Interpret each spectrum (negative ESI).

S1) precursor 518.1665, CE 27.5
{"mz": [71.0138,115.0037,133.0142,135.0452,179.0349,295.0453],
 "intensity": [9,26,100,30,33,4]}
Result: Assigned ions: 179.0349 C9H7O4-, 133.0142 C4H5O5-. Formula only (level 4): C25H29NO11, [M-H]-.

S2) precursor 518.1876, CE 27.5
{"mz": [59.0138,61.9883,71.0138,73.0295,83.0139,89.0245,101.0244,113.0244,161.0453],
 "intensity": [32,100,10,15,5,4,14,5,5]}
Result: Peaks explained: 113.0244 C5H5O3-, 101.0244 C4H5O3-, 83.0139 C4H3O2-, 73.0295 C3H5O2-, 71.0138 C3H3O2-, 59.0138 C2H3O2-. Tentative composition C22H32NO13-. Confidence 0.83.

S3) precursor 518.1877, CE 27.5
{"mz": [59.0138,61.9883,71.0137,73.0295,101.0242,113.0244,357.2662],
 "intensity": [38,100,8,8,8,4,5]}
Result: Peaks explained: 101.0242 C4H5O3-, 73.0295 C3H5O2-, 71.0137 C3H3O2-, 59.0138 C2H3O2-. Tentative composition C22H32NO13-. Confidence 0.83.

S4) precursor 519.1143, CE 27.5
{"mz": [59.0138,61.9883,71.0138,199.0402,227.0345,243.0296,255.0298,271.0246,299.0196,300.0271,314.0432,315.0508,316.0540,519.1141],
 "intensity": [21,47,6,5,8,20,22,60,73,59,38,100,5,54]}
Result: Fragments: 315.0508 C16H11O7-, 59.0138 C2H3O2-. Ion formula C24H23O13-; adduct and structure open. Confidence 1.00.

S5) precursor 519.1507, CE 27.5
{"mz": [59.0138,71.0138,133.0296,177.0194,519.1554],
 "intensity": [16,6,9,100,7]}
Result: Tentative composition C25H27O12-. Confidence 0.79.

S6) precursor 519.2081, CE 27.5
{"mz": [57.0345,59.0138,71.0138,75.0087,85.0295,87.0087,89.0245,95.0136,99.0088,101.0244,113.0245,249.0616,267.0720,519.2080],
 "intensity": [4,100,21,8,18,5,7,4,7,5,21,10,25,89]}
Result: Fragments: 267.0720 C9H15O9-, 59.0138 C2H3O2-. Ion formula C23H35O13-; adduct and structure open. Confidence 1.00.

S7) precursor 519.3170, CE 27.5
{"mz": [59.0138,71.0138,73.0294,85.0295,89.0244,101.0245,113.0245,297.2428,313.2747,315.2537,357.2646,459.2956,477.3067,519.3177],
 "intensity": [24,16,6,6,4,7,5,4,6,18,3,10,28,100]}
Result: Fragment formulas: 477.3067 C24H45O9-, 315.2537 C18H35O4-, 59.0138 C2H3O2-. Ion formula C26H47O10-; adduct and structure open. Confidence 1.00.

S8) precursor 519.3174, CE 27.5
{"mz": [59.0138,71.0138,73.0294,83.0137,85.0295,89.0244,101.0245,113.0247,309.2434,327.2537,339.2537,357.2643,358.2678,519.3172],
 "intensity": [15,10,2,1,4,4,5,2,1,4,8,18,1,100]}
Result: Likely formula C26H48O10 ([M-H]-, ion C26H47O10-). Confidence 0.99.

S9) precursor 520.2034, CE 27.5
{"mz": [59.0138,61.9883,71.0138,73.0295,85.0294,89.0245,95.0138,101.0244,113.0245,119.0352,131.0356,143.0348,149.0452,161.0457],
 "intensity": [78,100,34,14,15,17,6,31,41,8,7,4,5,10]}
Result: Assigned ions: 113.0245 C5H5O3-, 101.0244 C4H5O3-, 71.0138 C3H3O2-, 59.0138 C2H3O2-. Level 4: C22H34NO13-.

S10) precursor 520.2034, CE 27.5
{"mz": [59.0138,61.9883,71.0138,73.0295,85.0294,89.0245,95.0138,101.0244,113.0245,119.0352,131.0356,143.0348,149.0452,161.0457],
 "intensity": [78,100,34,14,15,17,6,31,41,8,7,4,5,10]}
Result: Fragments: 113.0245 C5H5O3-, 59.0138 C2H3O2-. Formula only (level 4): ion C22H34NO13-; adduct uncertain.

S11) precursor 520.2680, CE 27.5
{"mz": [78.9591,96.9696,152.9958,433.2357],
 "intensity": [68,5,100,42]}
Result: Fragments: 433.2357 C21H38O7P-, 152.9958 C3H6O5P-, 96.9696 H2O4P-, 78.9591 O3P-. Likely formula C24H44NO9P ([M-H]-, ion C24H43NO9P-). Likely class: Glycerophospholipids. Confidence 1.00.

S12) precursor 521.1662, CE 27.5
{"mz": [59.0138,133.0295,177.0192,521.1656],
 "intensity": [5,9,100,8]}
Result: Assigned ions: 177.0192 C9H5O4-, 133.0295 C8H5O2-, 59.0138 C2H3O2-. Level 4: C25H30O12 | [M-H]-.

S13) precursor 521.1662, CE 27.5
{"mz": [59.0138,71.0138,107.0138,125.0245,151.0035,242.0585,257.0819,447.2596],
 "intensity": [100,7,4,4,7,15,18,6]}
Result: Fragment formulas: 257.0819 C15H13O4-, 59.0138 C2H3O2-. Tentative composition C25H29O12-. Confidence 0.65.

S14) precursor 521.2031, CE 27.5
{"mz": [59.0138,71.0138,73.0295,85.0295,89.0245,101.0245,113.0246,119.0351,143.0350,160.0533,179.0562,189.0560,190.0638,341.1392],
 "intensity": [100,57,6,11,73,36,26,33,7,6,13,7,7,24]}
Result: Fragment formulas: 89.0245 C3H5O3-, 59.0138 C2H3O2-. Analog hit: 2-(4-Methoxyphenyl)ethyl 6-O-alpha-L-arabinopyranosyl-beta-D-glucopyranoside | COc1ccc(CCOC2OC(COC3OCC(O)C(O)C3O)C(O)C(O)C2O)cc1 | [M-H]- | delta +76.0313 | +C6H4. Formula C26H34O11, [M-H]-. The link is tentative.

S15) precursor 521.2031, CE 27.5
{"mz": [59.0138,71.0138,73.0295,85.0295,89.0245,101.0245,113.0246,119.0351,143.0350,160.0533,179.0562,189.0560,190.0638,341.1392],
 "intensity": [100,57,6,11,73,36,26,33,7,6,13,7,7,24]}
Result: Main product ions: 101.0245 C4H5O3-, 89.0245 C3H5O3-, 71.0138 C3H3O2-, 59.0138 C2H3O2-. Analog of 2-(4-Methoxyphenyl)ethyl 6-O-alpha-L-arabinopyranosyl-beta-D-glucopyranoside (COc1ccc(CCOC2OC(COC3OCC(O)C(O)C3O)C(O)C(O)C2O)cc1); mass difference +76.0313, +C6H4. Formula C26H34O11, [M-H]-. The scaffold is a hypothesis.

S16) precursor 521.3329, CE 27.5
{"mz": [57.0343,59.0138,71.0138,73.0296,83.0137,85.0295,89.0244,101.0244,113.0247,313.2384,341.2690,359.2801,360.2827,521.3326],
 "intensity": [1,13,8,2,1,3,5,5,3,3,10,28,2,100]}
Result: Fragments: 359.2801 C20H39O5-, 101.0244 C4H5O3-, 89.0244 C3H5O3-, 85.0295 C4H5O2-, 71.0138 C3H3O2-, 59.0138 C2H3O2-. Likely formula C26H50O10 ([M-H]-, ion C26H49O10-). Confidence 0.99.

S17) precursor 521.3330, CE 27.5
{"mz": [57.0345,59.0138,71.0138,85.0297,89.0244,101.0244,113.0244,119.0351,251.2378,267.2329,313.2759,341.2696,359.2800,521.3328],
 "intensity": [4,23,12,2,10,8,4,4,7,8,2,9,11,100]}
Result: Assigned ions: 359.2800 C20H39O5-, 89.0244 C3H5O3-, 71.0138 C3H3O2-, 59.0138 C2H3O2-. Likely formula C26H50O10 ([M-H]-, ion C26H49O10-). Confidence 0.95.

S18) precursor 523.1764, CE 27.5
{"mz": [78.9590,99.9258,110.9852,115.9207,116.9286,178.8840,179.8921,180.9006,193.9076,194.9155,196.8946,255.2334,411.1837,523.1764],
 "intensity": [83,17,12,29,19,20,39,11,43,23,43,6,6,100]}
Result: No confident match or formula.

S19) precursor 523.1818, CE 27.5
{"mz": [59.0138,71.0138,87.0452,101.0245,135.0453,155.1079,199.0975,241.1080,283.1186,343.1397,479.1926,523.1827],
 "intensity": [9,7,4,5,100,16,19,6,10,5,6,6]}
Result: Fragment formulas: 283.1186 C14H19O6-, 199.0975 C10H15O4-, 155.1079 C9H15O2-, 135.0453 C8H7O2-, 71.0138 C3H3O2-, 59.0138 C2H3O2-. Ion C25H31O12-; neutral C25H32O12, RDBE 10; structure open.

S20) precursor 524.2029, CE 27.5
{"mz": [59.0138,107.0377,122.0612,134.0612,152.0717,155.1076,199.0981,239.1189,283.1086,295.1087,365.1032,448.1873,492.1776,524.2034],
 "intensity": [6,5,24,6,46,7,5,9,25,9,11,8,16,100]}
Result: Fragment formulas: 492.1776 C26H26N3O7-, 365.1032 C21H17O6-, 283.1086 C16H15N2O3-, 239.1189 C15H15N2O-, 152.0717 C8H10NO2-, 122.0612 C7H8NO-. Likely formula C27H31N3O8 ([M-H]-, ion C27H30N3O8-). Confidence 0.95.

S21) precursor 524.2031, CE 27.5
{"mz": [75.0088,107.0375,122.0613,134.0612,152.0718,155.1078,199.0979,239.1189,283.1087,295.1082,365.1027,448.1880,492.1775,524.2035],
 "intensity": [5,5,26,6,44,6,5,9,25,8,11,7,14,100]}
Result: Assigned ions: 283.1087 C16H15N2O3-, 152.0718 C8H10NO2-, 122.0613 C7H8NO-. Likely formula C27H31N3O8 ([M-H]-, ion C27H30N3O8-). Likely class: Tetrapyrroles and derivatives. Confidence 0.95.

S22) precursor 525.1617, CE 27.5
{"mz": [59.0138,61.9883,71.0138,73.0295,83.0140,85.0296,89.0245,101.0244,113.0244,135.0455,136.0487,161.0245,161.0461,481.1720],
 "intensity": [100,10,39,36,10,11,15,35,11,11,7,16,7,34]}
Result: Fragments: 71.0138 C3H3O2-, 59.0138 C2H3O2-. Tentative composition C24H29O13-. Confidence 0.85.

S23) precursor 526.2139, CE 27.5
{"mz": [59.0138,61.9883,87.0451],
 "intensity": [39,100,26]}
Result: Assigned ions: 87.0451 C4H7O2-, 59.0138 C2H3O2-. The ion is best explained as C21H36NO14-.

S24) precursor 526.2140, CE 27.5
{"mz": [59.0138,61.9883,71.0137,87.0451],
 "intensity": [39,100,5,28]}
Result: Fragment formulas: 87.0451 C4H7O2-, 59.0138 C2H3O2-. The ion is best explained as C21H36NO14-.

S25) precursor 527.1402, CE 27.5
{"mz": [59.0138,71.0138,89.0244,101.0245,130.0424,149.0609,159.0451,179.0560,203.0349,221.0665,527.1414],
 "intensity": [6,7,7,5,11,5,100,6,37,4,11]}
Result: Fragments: 203.0349 C11H7O4-, 159.0451 C10H7O2-, 89.0244 C3H5O3-. Likely formula C23H28O14 ([M-H]-, ion C23H27O14-). Likely class: Organooxygen compounds. Confidence 1.00.

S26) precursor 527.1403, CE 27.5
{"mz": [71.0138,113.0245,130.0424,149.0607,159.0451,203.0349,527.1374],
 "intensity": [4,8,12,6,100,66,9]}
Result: Main product ions: 203.0349 C11H7O4-, 159.0451 C10H7O2-, 149.0607 C9H9O2-, 113.0245 C5H5O3-. Likely formula C23H28O14 ([M-H]-, ion C23H27O14-). Likely class: Organooxygen compounds. Confidence 1.00.

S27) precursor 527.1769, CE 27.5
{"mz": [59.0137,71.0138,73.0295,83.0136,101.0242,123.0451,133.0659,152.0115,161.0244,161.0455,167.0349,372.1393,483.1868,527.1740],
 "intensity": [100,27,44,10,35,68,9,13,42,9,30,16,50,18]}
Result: Likely formula C24H32O13 ([M-H]-, ion C24H31O13-). Confidence 0.85.

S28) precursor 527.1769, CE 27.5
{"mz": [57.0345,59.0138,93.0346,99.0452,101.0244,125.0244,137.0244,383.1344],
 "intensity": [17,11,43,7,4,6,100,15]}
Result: Main product ions: 383.1344 C18H23O9-, 137.0244 C7H5O3-, 99.0452 C5H7O2-, 93.0346 C6H5O-, 59.0138 C2H3O2-, 57.0345 C3H5O-. Ion formula C24H31O13-; adduct and structure open. Confidence 0.99.

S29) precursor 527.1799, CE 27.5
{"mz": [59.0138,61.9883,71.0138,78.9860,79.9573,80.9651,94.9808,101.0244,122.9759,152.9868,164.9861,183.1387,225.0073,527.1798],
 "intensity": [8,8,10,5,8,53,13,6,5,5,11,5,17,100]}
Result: Ion formula C21H35O13S-; adduct and structure open. Confidence 0.98.

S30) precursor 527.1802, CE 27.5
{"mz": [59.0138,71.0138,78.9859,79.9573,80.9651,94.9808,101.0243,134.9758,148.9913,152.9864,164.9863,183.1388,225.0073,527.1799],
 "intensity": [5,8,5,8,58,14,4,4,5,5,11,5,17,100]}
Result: Likely formula C21H36O13S ([M-H]-, ion C21H35O13S-). Confidence 0.98.

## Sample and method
Source given for the study: Ficus carica
Instrument: Q Exactive
Study: Reference metabolome of Ficus carica, several tissues, redundant spectra removed
